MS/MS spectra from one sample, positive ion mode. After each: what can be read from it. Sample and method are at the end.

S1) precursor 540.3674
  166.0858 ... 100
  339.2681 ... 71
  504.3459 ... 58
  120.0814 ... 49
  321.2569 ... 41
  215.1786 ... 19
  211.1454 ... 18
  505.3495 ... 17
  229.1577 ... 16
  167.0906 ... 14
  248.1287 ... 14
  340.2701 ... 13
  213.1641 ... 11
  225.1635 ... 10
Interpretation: [M+H]+, C33H49NO5, CC(CCC(=O)NC(Cc1ccccc1)C(=O)O)C1CCC2C3CCC4CC(O)CCC4(C)C3CC(O)C12C, Phe-DCA [level 2] Ambiguous: Phenylalanine conjugated chenodeoxycholic acid (CC(CCC(=O)NC(Cc1ccccc1)C(=O)O)C1CCC2C3C(O)CC4CC(O)CCC4(C)C3CCC12C) fits too. Observed at 6.3 min.

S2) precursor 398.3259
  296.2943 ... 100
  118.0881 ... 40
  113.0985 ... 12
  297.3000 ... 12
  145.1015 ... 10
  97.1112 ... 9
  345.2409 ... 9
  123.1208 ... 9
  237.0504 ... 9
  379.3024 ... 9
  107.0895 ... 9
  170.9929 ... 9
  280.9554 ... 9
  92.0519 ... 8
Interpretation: Composition C23H44NO4+; not identified further. Estimated probability 0.96. Observed at 6.5 min.

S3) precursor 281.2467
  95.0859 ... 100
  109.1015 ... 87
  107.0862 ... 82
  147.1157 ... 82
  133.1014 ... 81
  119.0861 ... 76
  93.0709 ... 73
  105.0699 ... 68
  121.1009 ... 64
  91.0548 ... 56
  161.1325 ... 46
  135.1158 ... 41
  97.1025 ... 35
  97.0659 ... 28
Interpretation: Composition C18H33O2+; not identified further. Likely class: Fatty Acyls. Estimated probability 1.00. Observed at 6.6 min.

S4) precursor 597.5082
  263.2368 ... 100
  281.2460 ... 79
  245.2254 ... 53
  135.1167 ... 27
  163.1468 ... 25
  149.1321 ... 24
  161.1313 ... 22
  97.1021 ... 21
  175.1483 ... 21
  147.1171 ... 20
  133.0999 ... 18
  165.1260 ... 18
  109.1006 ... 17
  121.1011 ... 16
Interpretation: Composition C36H69O6+; not identified further. Estimated probability 0.99. Observed at 6.6 min.

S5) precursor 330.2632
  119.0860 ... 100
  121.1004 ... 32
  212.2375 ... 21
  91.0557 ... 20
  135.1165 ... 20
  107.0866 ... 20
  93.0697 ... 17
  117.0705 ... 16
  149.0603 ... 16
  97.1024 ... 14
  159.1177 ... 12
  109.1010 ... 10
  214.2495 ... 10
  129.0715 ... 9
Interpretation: Composition C18H36NO4+; not identified further. Estimated probability 0.99. Observed at 6.7 min.

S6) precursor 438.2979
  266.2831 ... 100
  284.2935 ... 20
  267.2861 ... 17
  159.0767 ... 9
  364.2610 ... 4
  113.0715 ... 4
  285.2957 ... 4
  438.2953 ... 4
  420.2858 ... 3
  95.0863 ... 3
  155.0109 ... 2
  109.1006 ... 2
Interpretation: Likely formula C21H44NO6P ([M+H]+, ion C21H45NO6P+). Estimated probability 0.96. Observed at 6.7 min.

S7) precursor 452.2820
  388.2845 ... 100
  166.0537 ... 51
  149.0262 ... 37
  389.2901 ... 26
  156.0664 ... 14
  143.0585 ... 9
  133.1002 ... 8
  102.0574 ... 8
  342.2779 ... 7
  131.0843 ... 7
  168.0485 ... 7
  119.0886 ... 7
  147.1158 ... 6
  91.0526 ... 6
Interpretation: Likely formula C25H41NO4S ([M+H]+, ion C25H42NO4S+). Likely class: Carboxylic acids and derivatives. Estimated probability 0.97. Observed at 6.7 min.

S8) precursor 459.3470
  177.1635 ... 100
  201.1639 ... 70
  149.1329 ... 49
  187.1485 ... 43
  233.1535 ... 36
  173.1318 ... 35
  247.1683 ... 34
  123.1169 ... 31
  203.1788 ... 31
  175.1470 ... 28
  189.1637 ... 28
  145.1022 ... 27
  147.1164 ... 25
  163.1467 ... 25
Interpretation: Likely formula C29H46O4 ([M+H]+, ion C29H47O4+). Estimated probability 0.96. Observed at 6.8 min.

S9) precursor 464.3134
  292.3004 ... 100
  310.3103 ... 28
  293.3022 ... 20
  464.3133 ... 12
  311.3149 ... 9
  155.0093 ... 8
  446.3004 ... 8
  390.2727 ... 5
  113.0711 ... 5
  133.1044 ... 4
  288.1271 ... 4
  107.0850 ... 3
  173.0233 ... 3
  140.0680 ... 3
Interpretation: Likely formula C23H46NO6P ([M+H]+, ion C23H47NO6P+). Estimated probability 0.94. Observed at 6.8 min.
Structure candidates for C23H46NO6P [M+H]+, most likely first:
- CCCCCC=CCC=CCCCCCCCCNCCOP(=O)(O)OCC(O)CO (in silico) 0.14
- other 0.86

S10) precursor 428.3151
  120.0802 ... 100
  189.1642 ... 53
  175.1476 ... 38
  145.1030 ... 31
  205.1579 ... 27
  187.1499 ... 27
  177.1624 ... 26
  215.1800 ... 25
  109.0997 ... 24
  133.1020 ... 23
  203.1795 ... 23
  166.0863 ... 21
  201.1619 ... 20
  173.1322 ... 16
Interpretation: Composition C27H42NO3+; not identified further. Estimated probability 0.97. Observed at 6.9 min.

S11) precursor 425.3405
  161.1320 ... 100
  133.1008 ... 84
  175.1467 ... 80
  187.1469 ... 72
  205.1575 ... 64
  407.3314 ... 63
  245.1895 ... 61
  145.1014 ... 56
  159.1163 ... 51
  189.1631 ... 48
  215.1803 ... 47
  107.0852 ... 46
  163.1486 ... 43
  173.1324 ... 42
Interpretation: Composition C29H45O2+; not identified further. Estimated probability 1.00. Observed at 7.0 min.

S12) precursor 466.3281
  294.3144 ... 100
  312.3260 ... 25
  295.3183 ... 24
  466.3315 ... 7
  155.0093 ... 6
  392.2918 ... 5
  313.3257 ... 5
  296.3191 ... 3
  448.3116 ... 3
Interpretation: Likely formula C23H48NO6P ([M+H]+, ion C23H49NO6P+). Estimated probability 0.98. Observed at 7.3 min.
Structure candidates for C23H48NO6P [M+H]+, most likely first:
- CCCCCCCCC=CCCCCCCCCNCCOP(=O)(O)OCC(O)CO (in silico) 0.09
- other 0.91

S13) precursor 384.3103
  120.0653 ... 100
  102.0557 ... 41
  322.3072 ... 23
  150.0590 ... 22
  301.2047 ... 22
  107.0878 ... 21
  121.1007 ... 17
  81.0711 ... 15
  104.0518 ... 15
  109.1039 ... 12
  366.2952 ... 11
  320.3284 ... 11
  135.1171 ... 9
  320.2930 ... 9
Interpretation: Composition C22H42NO4+; not identified further. Estimated probability 1.00. Observed at 7.5 min.

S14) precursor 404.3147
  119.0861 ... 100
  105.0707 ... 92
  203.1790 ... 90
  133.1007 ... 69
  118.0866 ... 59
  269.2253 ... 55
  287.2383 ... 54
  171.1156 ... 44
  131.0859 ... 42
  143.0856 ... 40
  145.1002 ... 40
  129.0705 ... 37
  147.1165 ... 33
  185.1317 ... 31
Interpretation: Likely formula C25H41NO3 ([M+H]+, ion C25H42NO3+). Estimated probability 0.97. Observed at 7.7 min.

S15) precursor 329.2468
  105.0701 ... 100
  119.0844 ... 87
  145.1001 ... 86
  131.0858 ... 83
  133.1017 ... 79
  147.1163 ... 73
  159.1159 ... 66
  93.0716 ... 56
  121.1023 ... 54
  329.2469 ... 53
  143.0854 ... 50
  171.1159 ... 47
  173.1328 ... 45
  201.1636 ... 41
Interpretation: Composition C22H33O2+; not identified further. Estimated probability 1.00. Observed at 7.8 min.

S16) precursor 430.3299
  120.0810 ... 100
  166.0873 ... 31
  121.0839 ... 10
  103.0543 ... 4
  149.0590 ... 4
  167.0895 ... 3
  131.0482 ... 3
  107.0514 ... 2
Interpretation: Likely formula C27H43NO3 ([M+H]+, ion C27H44NO3+). Estimated probability 1.00. Observed at 8.3 min.

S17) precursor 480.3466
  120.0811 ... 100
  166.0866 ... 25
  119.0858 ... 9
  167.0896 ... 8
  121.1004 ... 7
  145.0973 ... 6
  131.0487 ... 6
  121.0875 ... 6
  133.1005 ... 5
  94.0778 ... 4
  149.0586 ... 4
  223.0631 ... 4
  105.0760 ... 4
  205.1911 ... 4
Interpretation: Composition C31H46NO3+; not identified further. Estimated probability 1.00. Observed at 8.3 min.

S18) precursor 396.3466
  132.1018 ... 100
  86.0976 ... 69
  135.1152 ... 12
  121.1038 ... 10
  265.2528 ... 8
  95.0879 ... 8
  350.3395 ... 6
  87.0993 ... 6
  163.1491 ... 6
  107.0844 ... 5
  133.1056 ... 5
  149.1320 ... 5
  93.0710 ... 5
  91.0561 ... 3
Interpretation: [M+H]+ of FA 18:1 amide of leucine, C24H45NO3; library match, given at the level the spectrum supports. Observed at 8.3 min.

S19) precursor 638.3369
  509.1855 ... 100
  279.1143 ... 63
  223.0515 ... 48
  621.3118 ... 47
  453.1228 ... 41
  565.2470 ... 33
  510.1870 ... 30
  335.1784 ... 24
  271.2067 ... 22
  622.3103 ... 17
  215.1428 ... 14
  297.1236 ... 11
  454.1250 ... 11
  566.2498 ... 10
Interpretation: Composition C33H54NO7P2+; not identified further. Estimated probability 0.90. Observed at 9.1 min.

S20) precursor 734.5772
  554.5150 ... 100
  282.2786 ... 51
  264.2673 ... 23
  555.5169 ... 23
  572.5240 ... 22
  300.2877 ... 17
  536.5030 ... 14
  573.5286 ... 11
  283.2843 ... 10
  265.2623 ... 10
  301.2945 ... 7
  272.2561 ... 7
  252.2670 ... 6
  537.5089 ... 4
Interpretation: Likely formula C40H79NO10 ([M+H]+, ion C40H80NO10+). Estimated probability 0.95. Observed at 9.2 min.

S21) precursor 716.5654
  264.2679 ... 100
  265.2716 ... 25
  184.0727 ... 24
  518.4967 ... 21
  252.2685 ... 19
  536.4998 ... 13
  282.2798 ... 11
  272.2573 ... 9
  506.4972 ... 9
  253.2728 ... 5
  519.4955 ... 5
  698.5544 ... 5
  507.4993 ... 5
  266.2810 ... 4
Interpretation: Likely formula C40H77NO9 ([M+H]+, ion C40H78NO9+). Likely class: Sphingolipids. Estimated probability 0.98. Observed at 9.5 min.

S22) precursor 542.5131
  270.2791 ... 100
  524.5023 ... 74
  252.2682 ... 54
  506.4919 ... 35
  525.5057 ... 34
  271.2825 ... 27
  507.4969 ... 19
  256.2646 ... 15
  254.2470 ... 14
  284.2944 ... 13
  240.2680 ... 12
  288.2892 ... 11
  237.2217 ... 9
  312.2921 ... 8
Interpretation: Likely formula C33H67NO4 ([M+H]+, ion C33H68NO4+). Likely class: Sphingolipids. Estimated probability 0.95. Observed at 9.8 min.

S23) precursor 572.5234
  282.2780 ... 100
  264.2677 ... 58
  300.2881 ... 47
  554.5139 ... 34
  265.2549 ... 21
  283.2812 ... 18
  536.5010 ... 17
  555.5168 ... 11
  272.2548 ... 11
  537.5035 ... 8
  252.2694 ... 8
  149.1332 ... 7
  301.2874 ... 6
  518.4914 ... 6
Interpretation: Likely formula C34H69NO5 ([M+H]+, ion C34H70NO5+). Estimated probability 0.97. Observed at 9.8 min.

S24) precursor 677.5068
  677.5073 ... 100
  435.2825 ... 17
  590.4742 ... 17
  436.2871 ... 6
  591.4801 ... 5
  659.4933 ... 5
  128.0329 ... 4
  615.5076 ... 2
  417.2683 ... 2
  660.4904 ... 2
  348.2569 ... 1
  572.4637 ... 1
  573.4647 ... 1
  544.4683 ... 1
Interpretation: Likely formula C37H70N2O7 ([M+Na]+, ion C37H70N2NaO7+). Estimated probability 0.99. Observed at 10.0 min.
Structure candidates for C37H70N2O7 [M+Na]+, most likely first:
- CC(C)CCCCCCCCCCCC(=O)OC(CCCCCCCCCCCC(C)C)CC(=O)NCC(=O)NC(CO)C(=O)O 0.48
- NAGlySer 15:0/17:0, CCCCCCCCCCCCCCC(=O)OC(CCCCCCCC)CCCCCCCC(=O)NCC(=O)NC(CO)C(=O)O 0.07
- CCCC(C)CCCCCCCCCC(CC(=O)NCC(=O)NC(CO)C(=O)O)OC(=O)CCCCCCCCCCCC(C)C 0.05
- other 0.40

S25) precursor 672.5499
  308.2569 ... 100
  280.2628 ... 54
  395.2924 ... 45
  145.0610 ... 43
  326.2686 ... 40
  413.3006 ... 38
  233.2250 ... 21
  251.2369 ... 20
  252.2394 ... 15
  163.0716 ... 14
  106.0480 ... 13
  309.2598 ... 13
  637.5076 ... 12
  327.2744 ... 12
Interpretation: Likely formula C37H70N2O7 ([M+NH4]+, ion C37H74N3O7+). Estimated probability 0.97. Observed at 10.0 min.
Structure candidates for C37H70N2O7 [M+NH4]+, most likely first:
- CC(C)CCCCCCCCCCCC(=O)OC(CCCCCCCCCCCC(C)C)CC(=O)NCC(=O)NC(CO)C(=O)O 0.46
- NAGlySer 15:0/17:0, CCCCCCCCCCCCCCC(=O)OC(CCCCCCCC)CCCCCCCC(=O)NCC(=O)NC(CO)C(=O)O 0.08
- other 0.46

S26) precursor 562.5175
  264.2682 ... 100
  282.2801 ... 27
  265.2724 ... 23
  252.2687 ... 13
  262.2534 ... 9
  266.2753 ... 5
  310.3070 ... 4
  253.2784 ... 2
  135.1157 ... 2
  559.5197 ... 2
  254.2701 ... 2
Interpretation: Level 3: Cer 18:1;O2/18:2 | C36H67NO3 | [M+H]+. Observed at 10.1 min.

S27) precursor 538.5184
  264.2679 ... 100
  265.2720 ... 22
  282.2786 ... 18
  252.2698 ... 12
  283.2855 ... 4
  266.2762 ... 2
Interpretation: ceramide; Cer 18:1;O2/16:0; C34H67NO3; [M+H]+. Observed at 10.5 min.

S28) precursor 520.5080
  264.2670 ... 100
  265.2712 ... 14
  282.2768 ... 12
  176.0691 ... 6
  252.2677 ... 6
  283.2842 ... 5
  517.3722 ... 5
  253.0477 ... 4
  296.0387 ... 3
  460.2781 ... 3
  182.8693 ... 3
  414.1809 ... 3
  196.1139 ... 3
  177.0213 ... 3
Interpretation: Head-group and chain ions give ceramide: Cer 18:1;O2/16:0, C34H67NO3, [M+H-H2O]+. Observed at 10.5 min.

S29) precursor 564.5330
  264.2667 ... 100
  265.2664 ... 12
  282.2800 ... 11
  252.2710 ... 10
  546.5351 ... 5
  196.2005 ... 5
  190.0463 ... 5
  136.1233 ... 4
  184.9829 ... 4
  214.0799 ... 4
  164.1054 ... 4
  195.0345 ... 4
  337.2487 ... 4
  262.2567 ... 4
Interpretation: Head-group and chain ions give ceramide: Cer 18:1;O2/18:1, C36H69NO3, [M+H]+. Observed at 10.5 min.

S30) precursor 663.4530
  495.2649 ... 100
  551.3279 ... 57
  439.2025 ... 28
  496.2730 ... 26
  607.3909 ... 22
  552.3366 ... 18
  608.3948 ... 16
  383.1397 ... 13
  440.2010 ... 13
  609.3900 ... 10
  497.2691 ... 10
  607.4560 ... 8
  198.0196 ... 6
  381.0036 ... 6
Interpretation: [M+H]+, C42H63O4P, CC(C)(C)c1ccc(OP(=O)(Oc2ccc(C(C)(C)C)cc2C(C)(C)C)Oc2ccc(C(C)(C)C)cc2C(C)(C)C)c(C(C)(C)C)c1, Tris(2,4-di-tert-butylphenyl)phosphate [level 2]. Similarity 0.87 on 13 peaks. Observed at 10.8 min.

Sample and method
Species: Mus musculus
MS platform: impact
Run details: extract: methanol-water (1:1); material: caecum tissue; method: C18 RP-UHPLC, Bruker Maxis Impact, positive ESI; health: healthy
Project: SEED Grants - Intestinal FXR agonism protects against colon cancer via secondary metabolites communication
Repository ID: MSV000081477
